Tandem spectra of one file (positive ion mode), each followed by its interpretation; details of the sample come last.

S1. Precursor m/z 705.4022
strong (>30%): 705.4019 [C33H62NaO14+ (precursor)]
medium (5-30%): 543.3494 [C27H52NaO9+ (loss of C6H10O5)]
weak (<5%): 185.0424 347.0960 544.3552
Interpretation: C33H62NaO14+; most likely C33H62O14 as [M+Na]+. No structure assigned. Class: Glycerolipids. Estimated probability 0.99. Collision energy 27.5.

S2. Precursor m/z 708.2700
strong (>30%): 71.0498 [C4H7O+] 145.0857 [C7H13O3+]
medium (5-30%): 85.0652 [C5H9O+] 113.0598 [C6H9O2+] 127.0753 [C7H11O2+] 131.0701 [C6H11O3+] 177.0544 [C10H9O3+] 191.0910 [C8H15O5+] 335.1327 [C14H23O9+]
weak (<5%): 85.0289 97.0287 127.0389 145.0282 [C9H5O2+]
Interpretation: Best ion formula, uncertain: C30H46NO18+. Estimated probability 0.79. Collision energy 27.5.
Ranked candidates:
- CC1(C)OC2COC(=O)CC(=O)OCC3OC(C)(C)OC3COC(=O)CC(=O)OCC3OC(C)(C)OC3COC(=O)CC(=O)OCC2O1 as [M+NH4]+ 24%
- CC1OC(CO)C(OC2OC(CO)C(O)C(OC3(C(=O)O)CC(O)C(NC(=O)Cc4ccccc4)C(C(O)C(O)CO)O3)C2O)C(O)C1O as [M+H]+ 7%
- something else 69%

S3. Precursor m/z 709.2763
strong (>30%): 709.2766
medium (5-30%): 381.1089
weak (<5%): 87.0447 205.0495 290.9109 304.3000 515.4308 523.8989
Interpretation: No confident match or formula. Collision energy 27.5.

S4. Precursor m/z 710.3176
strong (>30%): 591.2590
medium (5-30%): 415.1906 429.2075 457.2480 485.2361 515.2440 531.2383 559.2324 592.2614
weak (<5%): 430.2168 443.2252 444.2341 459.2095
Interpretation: Unknown. Collision energy 27.5.

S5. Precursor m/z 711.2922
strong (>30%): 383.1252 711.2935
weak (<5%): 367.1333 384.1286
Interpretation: Unknown. Collision energy 27.5.

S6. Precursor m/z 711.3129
strong (>30%): 367.1514 [C20H24NaO5+]
Interpretation: Ion formula C40H48NaO10+; adduct and structure open. Estimated probability 0.91. Collision energy 27.5.

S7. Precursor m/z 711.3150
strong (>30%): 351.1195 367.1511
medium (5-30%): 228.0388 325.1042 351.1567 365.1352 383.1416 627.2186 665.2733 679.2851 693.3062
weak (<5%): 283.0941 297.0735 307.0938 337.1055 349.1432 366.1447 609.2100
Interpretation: Unknown. Collision energy 27.5.

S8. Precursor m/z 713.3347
strong (>30%): 713.3342 [C33H54NaO15+ (precursor)]
medium (5-30%): 551.2816 [C27H44NaO10+ (loss of C6H10O5)]
weak (<5%): 68.0289 137.0598 [C8H9O2+] 259.0777 365.1042 [C12H22NaO11+] 389.2269 [C30H29+]
Interpretation: C33H54NaO15+; most likely C33H54O15 as [M+Na]+. No structure assigned. Estimated probability 0.97. Collision energy 27.5.

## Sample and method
Source given for the study: Clematis chinensis
Acquired on: Q Exactive
Project: Reference metabolome of Clematis chinensis, several tissues, redundant spectra removed
